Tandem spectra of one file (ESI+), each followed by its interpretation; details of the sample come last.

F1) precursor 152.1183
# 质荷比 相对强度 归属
70.065 0.11 C4H8N+ (loss of C4H6N2)
71.061 1.00 C3H7N2+ (loss of C5H7N)
77.013 0.07 C4HN2+ (loss of C4H13N)
82.065 0.09 C5H8N+ (loss of C3H6N2)
83.060 0.16 C4H7N2+ (loss of C4H7N)
87.004 0.20
88.004 0.10
88.023 0.10
96.081 0.08 C6H10N+ (loss of C2H4N2)
97.076 0.14 C5H9N2+ (loss of C3H5N)
98.018 0.10
109.076 0.12 C6H9N2+ (loss of C2H5N)
111.092 0.19 C6H11N2+ (loss of C2H3N)
124.087 0.09 C6H10N3+ (loss of C2H4)
125.107 0.26 C7H13N2+ (loss of HCN)
135.091 0.13 C8H11N2+ (loss of NH3)
136.087 0.09 C7H10N3+ (loss of CH4)
152.118 0.52 C8H14N3+ (precursor)
Ion formula C8H14N3+; adduct and structure open. Retention 0.1 min.

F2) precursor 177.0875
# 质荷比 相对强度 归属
62.982 0.11
85.076 0.27 C4H9N2+ (loss of C2H4O4)
87.092 0.29 C4H11N2+ (loss of C2H2O4)
88.039 0.21 C3H6NO2+ (loss of C3H7NO2)
89.071 0.23 C3H9N2O+ (loss of C3H4O3)
90.055 1.00 C3H8NO2+ (loss of C3H5NO2)
97.008 0.17
106.992 0.22
116.071 0.12 C5H10NO2+ (loss of CH3NO2)
118.050 0.18 C4H8NO3+ (loss of C2H5NO)
118.086 0.22 C5H12NO2+ (loss of CHNO2)
119.049 0.27
125.003 0.51
131.082 0.28 C5H11N2O2+ (loss of CH2O2)
158.003 0.26
159.077 0.11 C6H11N2O3+ (loss of H2O)
160.061 0.21 C6H10NO4+ (loss of NH3)
177.087 0.27 C6H13N2O4+ (precursor)
Ion formula C6H13N2O4+; adduct and structure open. Class: Carboxylic acids and derivatives. Retention 0.1 min.

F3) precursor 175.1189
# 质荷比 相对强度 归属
60.056 0.59
70.065 0.79 C4H8N+
71.069 0.04
72.081 0.05 C4H10N+
90.977 0.11
112.076 0.05
112.087 0.05 C5H10N3+ (loss of CH5NO2)
113.071 0.17 C5H9N2O+ (loss of CH6N2O)
115.087 0.07 C5H11N2O+ (loss of CH4N2O)
116.071 0.62 C5H10NO2+ (piece *CCCC(N)C(=O)O)
117.074 0.02
118.086 0.04
130.097 0.20 C5H12N3O+ (loss of CH3NO)
134.019 0.04
157.109 0.05 C6H13N4O+ (loss of H2O)
158.092 0.22 C6H12N3O2+ (loss of NH3)
159.077 0.32
175.119 1.00 C6H15N4O2+ (precursor)
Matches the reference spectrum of Arginine. Formula C6H14N4O2, ion [M+H]+, structure N=C(N)NCCCC(N)C(=O)O. Class: Organic acids and derivatives / Carboxylic acids and derivatives. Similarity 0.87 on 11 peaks. Retention 0.3 min.

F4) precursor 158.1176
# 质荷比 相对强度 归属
55.055 0.02
58.066 0.01
70.065 0.13 C4H8N+ (loss of C4H8O2)
72.081 0.64 C4H10N+ (loss of C4H6O2)
76.039 0.01
79.021 0.01
113.071 0.01
116.071 0.25 C5H10NO2+ (loss of C3H6)
117.074 0.02
118.086 0.26 C5H12NO2+ (loss of C3H4)
158.118 1.00 C8H16NO2+ (precursor)
Tentative composition C8H16NO2+. Retention 0.3 min.

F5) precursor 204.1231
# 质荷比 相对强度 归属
60.081 0.19 C3H10N+ protonated trimethylamine
85.029 1.00 C4H5O2+ acylcarnitine marker
86.032 0.04
100.076 0.01
116.071 0.02
118.086 0.09
130.050 0.01
144.102 0.04 C7H14NO2+ (loss of C2H4O2)
145.049 0.19 C6H9O4+ (piece *CC(CC(=O)O)OC(C)=O)
164.030 0.02
204.123 0.60 C9H18NO4+ (precursor)
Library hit: Acetylcarnitine; C9H18NO4; [M]+; C(=O)(O)CC(C[N+](C)(C)C)OC(C)=O. Compound class: Lipids and lipid-like molecules > Fatty Acyls. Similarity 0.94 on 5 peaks. Retention 0.3 min.

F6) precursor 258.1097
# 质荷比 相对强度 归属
60.081 0.02
80.948 0.17
82.945 0.08
86.096 0.05 C5H12N+
104.107 1.00 C5H14NO+
105.110 0.06
118.086 0.01
125.000 0.09 C2H6O4P+
126.066 0.09
127.050 0.14
140.068 0.02
140.904 0.01
144.102 0.11 C7H14NO2+
154.969 0.03
184.073 0.05 C5H15NO4P+ (loss of C3H6O2)
191.040 0.01
258.110 0.24 C8H21NO6P+ (precursor)
Ion formula C8H21NO6P+; adduct and structure open. Class: Glycerophospholipids. Retention 0.3 min.

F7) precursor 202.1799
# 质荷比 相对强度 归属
57.070 0.01
62.060 0.11 C2H8NO+
81.070 0.01 C6H9+
84.081 0.02 C5H10N+ tetrahydropyridinium (piperidine type)
85.065 0.02 C5H9O+
88.076 0.01 C4H10NO+
98.060 0.01
100.076 0.01
102.091 0.33 C5H12NO+
103.095 0.01
123.117 0.01 C9H15+ (loss of C2H9NO2)
128.070 0.01
130.050 0.01
140.107 0.02
142.939 0.02
146.117 0.01 C7H16NO2+ (loss of C4H8)
202.180 1.00 C11H24NO2+ (precursor)
C11H23NO2, seen as [M+H]+. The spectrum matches 4-Hydroxy-1-(2-hydroxyethyl)-2,2,6,6-tetramethylpiperidine, CC1(C)CC(O)CC(C)(C)N1CCO (MSI level 2). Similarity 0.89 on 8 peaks. Retention 0.4 min.

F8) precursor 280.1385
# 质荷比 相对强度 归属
72.081 0.61 C4H10N+
73.084 0.04
85.028 0.16 C4H5O2+
86.060 0.20 C4H8NO+
86.097 0.04
97.028 0.10 C5H5O2+
114.091 0.38 C6H12NO+
118.086 1.00 C5H12NO2+
127.039 0.06 C6H7O3+
149.023 0.09 C8H5O3+
150.058 0.13
160.097 0.43 C7H14NO3+
198.113 0.10 C10H16NO3+ (loss of CH6O4)
216.123 0.24 C10H18NO4+ (loss of CH2O2 + H2O)
234.133 0.04 C10H20NO5+ (loss of CH2O2)
244.118 0.27 C11H18NO5+ (loss of 2 H2O)
262.128 0.21 C11H20NO6+ (loss of H2O)
280.139 0.11 C11H22NO7+ (precursor)
Ion C11H22NO7+, likely [M+H]+ of C11H21NO7; structure open. Class: Carboxylic acids and derivatives. Retention 0.4 min.
Structure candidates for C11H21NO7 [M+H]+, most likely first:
CC(C)C(NC(C=O)C(O)C(O)C(O)CO)C(=O)O (14%)
N-(1-deoxy-fructopyranos-1-yl)-valine betaine, CC(C)C(NCC1(O)OCC(O)C(O)C1O)C(=O)O (10%)
CC(C)C(NCC(=O)C(O)C(O)C(O)CO)C(=O)O (7%)
N-(1-Deoxy-1-fructosyl)valine, CC(C)C(NCC1(O)OC(CO)C(O)C1O)C(=O)O (5%)
CC(C)C(NC1OC(CO)C(O)C(O)C1O)C(=O)O (4%)
none of these (60%)

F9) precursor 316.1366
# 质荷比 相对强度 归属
143.031 0.47 C4H8NaO4+
164.920 0.05
196.094 1.00 C8H15NNaO3+
197.097 0.06
206.802 0.04
227.959 0.04
316.137 0.25 C12H23NNaO7+ (precursor)
Ion C12H23NNaO7+, likely [M+Na]+ of C12H23NO7; structure open. Retention 0.4 min.

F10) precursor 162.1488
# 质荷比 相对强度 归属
57.070 0.04 C4H9+
58.066 0.18 C3H8N+
69.070 0.06 C5H9+ (loss of C3H11NO2)
76.076 0.06 C3H10NO+ (loss of C5H10O)
80.948 0.07
83.086 0.06 C6H11+ (loss of C2H9NO2)
84.081 0.06 C5H10N+ (loss of C3H10O2)
86.097 0.30 C5H12N+ (loss of C3H8O2)
88.076 0.04 C4H10NO+ (loss of C4H10O)
102.091 0.08 C5H12NO+ (loss of C3H8O)
104.107 0.05 C5H14NO+ (loss of C3H6O)
120.081 0.08
122.060 0.06
126.128 0.18 C8H16N+ (loss of 2 H2O)
127.112 0.18 C8H15O+ (loss of H2O + NH3)
144.138 0.84 C8H18NO+ (loss of H2O)
145.142 0.10
162.149 1.00 C8H20NO2+ (precursor)
Ion formula C8H20NO2+; adduct and structure open. Retention 0.5 min.

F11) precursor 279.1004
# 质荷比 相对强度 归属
56.050 0.09 C3H6N+
84.044 0.21 C4H6NO+
102.055 0.05 C4H8NO2+
104.053 0.53 C4H10NS+
115.964 0.04
130.050 0.17 C5H8NO3+
133.032 0.46 C5H9O2S+
149.023 0.21
150.058 1.00 C5H12NO2S+
151.063 0.08
172.942 0.07
195.958 0.17
204.044 0.09
213.921 0.05
216.070 0.05
254.730 0.05
262.074 0.06 C10H16NO5S+ (loss of NH3)
C10H18N2O5S, [M+H]+: gamma-Glutamylmethionine or an isomer (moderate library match). CSCCC(N=C(O)CCC(N)C(=O)O)C(=O)O. Belongs to Carboxylic acids and derivatives. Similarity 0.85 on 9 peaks. Retention 0.5 min.

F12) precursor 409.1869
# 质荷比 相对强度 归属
90.006 0.02
114.097 0.01
146.060 0.14 C9H8NO+
156.044 0.02
188.071 1.00 C11H10NO2+
189.074 0.13
205.097 0.31 C11H13N2O2+
206.100 0.02
Ion formula C22H25N4O4+; adduct and structure open. Class: Indoles and derivatives. Retention 0.9 min.
Structure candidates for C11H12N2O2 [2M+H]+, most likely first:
Tryptophan, NC(Cc1c[nH]c2ccccc12)C(=O)O (30%)
none of these (70%)

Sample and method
Organism: Rattus norvegicus
Instrument: Q Exactive
Preparation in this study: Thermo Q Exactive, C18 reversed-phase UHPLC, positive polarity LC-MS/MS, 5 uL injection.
Study design: Rat plasma and urine were profiled by untargeted LC-MS/MS to study gut microbiome metabolites that are cleared by renal organic anion transporters. The runs include plasma and urine samples from rats, blanks, standard mixes, resuspension solvent and wash runs.
Sample: material: plasma; method: C18 RP-UHPLC, Q Exactive, positive mode
Repository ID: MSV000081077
